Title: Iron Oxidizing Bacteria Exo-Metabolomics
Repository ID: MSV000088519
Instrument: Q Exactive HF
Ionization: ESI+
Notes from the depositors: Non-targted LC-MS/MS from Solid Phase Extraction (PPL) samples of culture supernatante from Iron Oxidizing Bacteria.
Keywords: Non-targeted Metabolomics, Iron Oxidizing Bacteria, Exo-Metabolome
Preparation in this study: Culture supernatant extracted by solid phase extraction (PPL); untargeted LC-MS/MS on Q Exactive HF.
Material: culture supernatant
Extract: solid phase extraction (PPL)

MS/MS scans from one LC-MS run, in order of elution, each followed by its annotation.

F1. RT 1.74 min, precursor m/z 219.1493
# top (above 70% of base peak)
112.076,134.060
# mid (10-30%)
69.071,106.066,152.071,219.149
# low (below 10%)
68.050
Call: C13H19N2O+; most likely C13H18N2O as [M+H]+. No structure assigned.
Candidates for C13H18N2O [M+H]+, with the chance of each: N-methyl-N-phenylpiperidine-1-carboxamide, CN(C(=O)N1CCCCC1)c1ccccc1, p=17%; something else, p=83%
Peak assignments: 69.071: C5H9+; 106.066: C7H8N+; 112.076: C6H10NO+; 134.060: C8H8NO+; 219.149: C13H19N2O+ precursor

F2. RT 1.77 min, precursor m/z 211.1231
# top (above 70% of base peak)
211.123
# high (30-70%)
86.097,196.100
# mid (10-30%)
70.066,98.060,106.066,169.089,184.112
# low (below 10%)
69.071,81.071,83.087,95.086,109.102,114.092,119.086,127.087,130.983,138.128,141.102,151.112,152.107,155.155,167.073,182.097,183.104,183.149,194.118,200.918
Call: Ion formula C14H15N2+; adduct and structure open. Possibly formed in the source.
Peak assignments: 69.071: C5H9+; 70.066: C4H8N+; 81.071: C6H9+; 83.087: C6H11+; 95.086: C7H11+; 106.066: C7H8N+; 119.086: C9H11+; 169.089: C12H11N+•; 182.097: C13H12N+; 183.104: C13H13N+•; 184.112: C13H14N+; 196.100: C13H12N2+•; 211.123: C14H15N2+ precursor

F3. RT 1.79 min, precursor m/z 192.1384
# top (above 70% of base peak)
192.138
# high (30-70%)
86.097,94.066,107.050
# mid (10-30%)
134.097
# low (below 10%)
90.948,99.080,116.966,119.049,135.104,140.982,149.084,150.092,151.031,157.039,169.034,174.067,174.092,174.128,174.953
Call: C12H18NO+; most likely C12H17NO as [M+H]+. No structure assigned.
Peak assignments: 86.097: C5H12N+; 94.066: C6H8N+; 99.080: C6H11O+; 107.050: C7H7O+; 119.049: C8H7O+; 134.097: C9H12N+; 150.092: C9H12NO+; 174.128: C12H16N+; 192.138: C12H18NO+ precursor

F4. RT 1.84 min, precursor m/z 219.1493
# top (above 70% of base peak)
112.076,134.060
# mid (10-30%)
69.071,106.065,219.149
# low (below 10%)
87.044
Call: C13H19N2O+; most likely C13H18N2O as [M+H]+. No structure assigned.
Candidates for C13H18N2O [M+H]+, with the chance of each: N-methyl-N-phenylpiperidine-1-carboxamide, CN(C(=O)N1CCCCC1)c1ccccc1, p=17%; something else, p=83%
Peak assignments: 69.071: C5H9+; 106.065: C7H8N+; 112.076: C6H10NO+; 134.060: C8H8NO+; 219.149: C13H19N2O+ precursor

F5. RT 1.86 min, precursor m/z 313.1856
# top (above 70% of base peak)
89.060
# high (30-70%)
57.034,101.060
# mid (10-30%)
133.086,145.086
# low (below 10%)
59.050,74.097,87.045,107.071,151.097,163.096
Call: C13H29O8+; most likely C13H28O8 as [M+H]+. No structure assigned.
Candidates for C13H28O8 [M+H]+, with the chance of each: OCCOCCOCCOCC(O)COCCOCCO (in silico), p=13%; OCCOCCOCCOCC(CO)OCCOCCO, p=8%; OCCOCCOCC(COCCO)OCCOCCO, p=4%; pentaerythritol ethoxylate (3/4 EO/OH), OCCOCC(COCCO)(COCCO)COCCO, p=3%; something else, p=72%
Peak assignments: 57.034: C3H5O+; 59.050: C3H7O+; 87.045: C4H7O2+; 89.060: C4H9O2+; 101.060: C5H9O2+; 107.071: C4H11O3+; 133.086: C6H13O3+; 145.086: C7H13O3+; 151.097: C6H15O4+

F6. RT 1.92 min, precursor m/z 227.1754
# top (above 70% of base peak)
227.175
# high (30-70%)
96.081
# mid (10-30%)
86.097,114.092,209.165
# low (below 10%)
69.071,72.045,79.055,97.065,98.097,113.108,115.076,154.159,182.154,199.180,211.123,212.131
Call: Ion formula C12H23N2O2+; adduct and structure open.
Peak assignments: 69.071: C5H9+; 72.045: C3H6NO+; 79.055: C6H7+; 86.097: C5H12N+; 96.081: C6H10N+; 97.065: C6H9O+; 113.108: C6H13N2+; 114.092: C6H12NO+; 115.076: C6H11O2+; 154.159: C10H20N+; 182.154: C11H20NO+; 209.165: C12H21N2O+; 227.175: C12H23N2O2+ precursor

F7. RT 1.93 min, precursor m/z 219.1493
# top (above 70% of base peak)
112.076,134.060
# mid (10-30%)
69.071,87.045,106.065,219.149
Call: C13H19N2O+; most likely C13H18N2O as [M+H]+. No structure assigned.
Candidates for C13H18N2O [M+H]+, with the chance of each: N-methyl-N-phenylpiperidine-1-carboxamide, CN(C(=O)N1CCCCC1)c1ccccc1, p=17%; something else, p=83%
Peak assignments: 69.071: C5H9+; 106.065: C7H8N+; 112.076: C6H10NO+; 134.060: C8H8NO+; 219.149: C13H19N2O+ precursor

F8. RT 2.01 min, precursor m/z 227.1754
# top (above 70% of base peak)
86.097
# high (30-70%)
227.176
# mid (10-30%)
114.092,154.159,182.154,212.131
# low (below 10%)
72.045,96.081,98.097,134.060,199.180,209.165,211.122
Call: C12H23N2O2+; most likely C12H22N2O2 as [M+H]+. No structure assigned. Likely class: Carboxylic acids and derivatives.
Candidates for C12H22N2O2 [M+H]+, with the chance of each: Cyclo(L-leucyl-leucyl), CC(C)CC1NC(=O)C(CC(C)C)NC1=O, p=37%; Cyclo-(Leu-Ile), CCC(C)C1N=C(O)C(CC(C)C)N=C1O, p=10%; 3,3,6,6-tetraethylpiperazine-2,5-dione, CCC1(CC)NC(=O)C(CC)(CC)NC1=O, p=3%; something else, p=50%
Peak assignments: 72.045: C3H6NO+; 86.097: C5H12N+; 114.092: C6H12NO+; 154.159: C10H20N+; 182.154: C11H20NO+; 199.180: C11H23N2O+; 227.176: C12H23N2O2+ precursor

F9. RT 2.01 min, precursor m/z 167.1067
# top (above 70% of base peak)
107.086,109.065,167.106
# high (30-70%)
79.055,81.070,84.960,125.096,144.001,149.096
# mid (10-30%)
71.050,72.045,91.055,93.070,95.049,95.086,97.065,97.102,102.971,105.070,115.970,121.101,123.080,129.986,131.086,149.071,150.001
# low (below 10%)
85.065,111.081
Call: Ion formula C10H15O2+; adduct and structure open.
Peak assignments: 71.050: C4H7O+; 79.055: C6H7+; 81.070: C6H9+; 85.065: C5H9O+; 91.055: C7H7+; 93.070: C7H9+; 95.049: C6H7O+; 95.086: C7H11+; 97.065: C6H9O+; 97.102: C7H13+; 105.070: C8H9+; 107.086: C8H11+; 109.065: C7H9O+; 111.081: C7H11O+; 121.101: C9H13+; 123.080: C8H11O+; 125.096: C8H13O+; 131.086: C10H11+; 149.096: C10H13O+; 167.106: C10H15O2+ precursor

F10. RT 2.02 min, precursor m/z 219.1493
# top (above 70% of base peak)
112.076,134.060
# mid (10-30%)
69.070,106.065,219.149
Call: C13H19N2O+; most likely C13H18N2O as [M+H]+. No structure assigned.
Candidates for C13H18N2O [M+H]+, with the chance of each: N-methyl-N-phenylpiperidine-1-carboxamide, CN(C(=O)N1CCCCC1)c1ccccc1, p=17%; something else, p=83%
Peak assignments: 69.070: C5H9+; 106.065: C7H8N+; 112.076: C6H10NO+; 134.060: C8H8NO+; 219.149: C13H19N2O+ precursor

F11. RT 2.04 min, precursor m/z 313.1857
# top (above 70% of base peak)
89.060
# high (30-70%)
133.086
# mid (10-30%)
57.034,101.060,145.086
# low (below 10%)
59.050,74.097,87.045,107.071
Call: C13H29O8+; most likely C13H28O8 as [M+H]+. No structure assigned. Likely class: Glycerolipids.
Candidates for C13H28O8 [M+H]+, with the chance of each: OCCOCCOCCOCC(O)COCCOCCO (in silico), p=13%; OCCOCCOCCOCC(CO)OCCOCCO, p=8%; OCCOCCOCC(COCCO)OCCOCCO, p=4%; pentaerythritol ethoxylate (3/4 EO/OH), OCCOCC(COCCO)(COCCO)COCCO, p=3%; something else, p=72%
Peak assignments: 57.034: C3H5O+; 59.050: C3H7O+; 87.045: C4H7O2+; 89.060: C4H9O2+; 101.060: C5H9O2+; 133.086: C6H13O3+; 145.086: C7H13O3+

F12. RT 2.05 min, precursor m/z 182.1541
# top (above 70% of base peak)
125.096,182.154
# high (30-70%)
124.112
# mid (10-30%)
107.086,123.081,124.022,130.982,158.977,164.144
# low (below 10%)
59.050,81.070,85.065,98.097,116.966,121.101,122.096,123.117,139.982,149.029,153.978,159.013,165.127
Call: Ion formula C11H20NO+; adduct and structure open. Possibly formed in the source.
Peak assignments: 85.065: C5H9O+; 98.097: C6H12N+; 107.086: C8H11+; 121.101: C9H13+; 123.081: C8H11O+; 123.117: C9H15+; 124.112: C8H14N+; 125.096: C8H13O+; 164.144: C11H18N+; 165.127: C11H17O+; 182.154: C11H20NO+ precursor

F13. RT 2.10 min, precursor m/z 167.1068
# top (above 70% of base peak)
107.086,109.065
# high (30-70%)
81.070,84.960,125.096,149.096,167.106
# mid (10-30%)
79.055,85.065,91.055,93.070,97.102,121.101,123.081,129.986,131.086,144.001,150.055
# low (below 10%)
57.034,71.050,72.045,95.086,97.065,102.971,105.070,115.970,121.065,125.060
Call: Ion formula C10H15O2+; adduct and structure open.
Peak assignments: 57.034: C3H5O+; 71.050: C4H7O+; 79.055: C6H7+; 81.070: C6H9+; 85.065: C5H9O+; 91.055: C7H7+; 93.070: C7H9+; 95.086: C7H11+; 97.065: C6H9O+; 97.102: C7H13+; 105.070: C8H9+; 107.086: C8H11+; 109.065: C7H9O+; 121.065: C8H9O+; 121.101: C9H13+; 123.081: C8H11O+; 125.060: C7H9O2+; 125.096: C8H13O+; 131.086: C10H11+; 149.096: C10H13O+; 167.106: C10H15O2+ precursor

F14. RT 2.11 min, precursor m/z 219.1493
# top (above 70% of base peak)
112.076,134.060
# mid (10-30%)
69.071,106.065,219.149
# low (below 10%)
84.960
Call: C13H19N2O+; most likely C13H18N2O as [M+H]+. No structure assigned.
Candidates for C13H18N2O [M+H]+, with the chance of each: N-methyl-N-phenylpiperidine-1-carboxamide, CN(C(=O)N1CCCCC1)c1ccccc1, p=17%; something else, p=83%
Peak assignments: 69.071: C5H9+; 106.065: C7H8N+; 112.076: C6H10NO+; 134.060: C8H8NO+; 219.149: C13H19N2O+ precursor

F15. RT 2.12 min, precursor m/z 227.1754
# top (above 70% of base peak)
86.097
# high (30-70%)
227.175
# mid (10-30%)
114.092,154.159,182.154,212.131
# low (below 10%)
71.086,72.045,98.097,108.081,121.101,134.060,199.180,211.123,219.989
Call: Ion formula C12H23N2O2+; adduct and structure open. Likely class: Carboxylic acids and derivatives.
Peak assignments: 72.045: C3H6NO+; 86.097: C5H12N+; 114.092: C6H12NO+; 154.159: C10H20N+; 182.154: C11H20NO+; 199.180: C11H23N2O+; 227.175: C12H23N2O2+ precursor

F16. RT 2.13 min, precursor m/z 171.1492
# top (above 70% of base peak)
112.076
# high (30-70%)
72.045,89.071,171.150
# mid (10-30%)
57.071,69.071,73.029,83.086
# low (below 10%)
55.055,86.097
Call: C9H19N2O+; most likely C9H18N2O as [M+H]+. No structure assigned.
Candidates for C9H18N2O [M+H]+, with the chance of each: 3-Cyclohexyl-1,1-dimethylurea, CN(C)C(=O)NC1CCCCC1, p=40%; something else, p=60%
Peak assignments: 55.055: C4H7+; 57.071: C4H9+; 69.071: C5H9+; 72.045: C3H6NO+; 83.086: C6H11+; 89.071: C3H9N2O+; 112.076: C6H10NO+; 171.150: C9H19N2O+ precursor

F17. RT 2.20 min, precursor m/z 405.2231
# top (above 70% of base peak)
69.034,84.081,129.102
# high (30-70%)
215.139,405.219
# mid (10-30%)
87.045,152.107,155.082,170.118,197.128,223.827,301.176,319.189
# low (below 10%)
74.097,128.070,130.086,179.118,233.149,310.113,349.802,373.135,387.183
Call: C18H33N2O8+; most likely C18H32N2O8 as [M+H]+. No structure assigned.
Peak assignments: 69.034: C4H5O+; 74.097: C4H12N+; 84.081: C5H10N+; 87.045: C4H7O2+; 128.070: C6H10NO2+; 129.102: C6H13N2O+; 130.086: C6H12NO2+; 152.107: C9H14NO+; 155.082: C7H11N2O2+; 170.118: C9H16NO2+; 179.118: C10H15N2O+; 197.128: C10H17N2O2+; 215.139: C10H19N2O3+; 233.149: C10H21N2O4+; 301.176: C14H25N2O5+

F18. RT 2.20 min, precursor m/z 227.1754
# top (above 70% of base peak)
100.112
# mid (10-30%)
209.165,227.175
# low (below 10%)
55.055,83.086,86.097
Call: Ion formula C12H23N2O2+; adduct and structure open.
Peak assignments: 55.055: C4H7+; 83.086: C6H11+; 86.097: C5H12N+; 100.112: C6H14N+; 209.165: C12H21N2O+; 227.175: C12H23N2O2+ precursor

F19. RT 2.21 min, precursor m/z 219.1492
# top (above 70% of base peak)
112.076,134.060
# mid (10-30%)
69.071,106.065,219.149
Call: C13H19N2O+; most likely C13H18N2O as [M+H]+. No structure assigned.
Candidates for C13H18N2O [M+H]+, with the chance of each: N-methyl-N-phenylpiperidine-1-carboxamide, CN(C(=O)N1CCCCC1)c1ccccc1, p=17%; something else, p=83%
Peak assignments: 69.071: C5H9+; 106.065: C7H8N+; 112.076: C6H10NO+; 134.060: C8H8NO+; 219.149: C13H19N2O+ precursor

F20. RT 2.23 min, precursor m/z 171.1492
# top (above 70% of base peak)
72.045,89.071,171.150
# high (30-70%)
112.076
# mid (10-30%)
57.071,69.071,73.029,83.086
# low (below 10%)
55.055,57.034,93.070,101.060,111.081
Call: C9H19N2O+; most likely C9H18N2O as [M+H]+. No structure assigned.
Candidates for C9H18N2O [M+H]+, with the chance of each: 3-Cyclohexyl-1,1-dimethylurea, CN(C)C(=O)NC1CCCCC1, p=42%; something else, p=58%
Peak assignments: 55.055: C4H7+; 57.034: C3H5O+; 57.071: C4H9+; 69.071: C5H9+; 72.045: C3H6NO+; 83.086: C6H11+; 89.071: C3H9N2O+; 112.076: C6H10NO+; 171.150: C9H19N2O+ precursor

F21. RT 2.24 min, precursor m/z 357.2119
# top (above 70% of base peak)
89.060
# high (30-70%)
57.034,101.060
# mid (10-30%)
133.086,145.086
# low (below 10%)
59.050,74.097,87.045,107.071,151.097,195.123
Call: C15H33O9+; most likely C15H32O9 as [M+H]+. No structure assigned. Likely class: Glycerolipids.
Candidates for C15H32O9 [M+H]+, with the chance of each: 1,3-bis[2-[2-(2-hydroxyethoxy)ethoxy]ethoxy]propan-2-ol, OCCOCCOCCOCC(O)COCCOCCOCCO, p=16%; something else, p=84%
Peak assignments: 57.034: C3H5O+; 59.050: C3H7O+; 87.045: C4H7O2+; 89.060: C4H9O2+; 101.060: C5H9O2+; 107.071: C4H11O3+; 133.086: C6H13O3+; 145.086: C7H13O3+

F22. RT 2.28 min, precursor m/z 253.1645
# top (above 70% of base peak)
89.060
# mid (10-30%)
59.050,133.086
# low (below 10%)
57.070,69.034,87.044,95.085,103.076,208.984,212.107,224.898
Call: C11H25O6+; most likely C11H24O6 as [M+H]+. No structure assigned. Likely class: Organooxygen compounds.
Peak assignments: 57.070: C4H9+; 59.050: C3H7O+; 69.034: C4H5O+; 87.044: C4H7O2+; 89.060: C4H9O2+; 103.076: C5H11O2+; 133.086: C6H13O3+
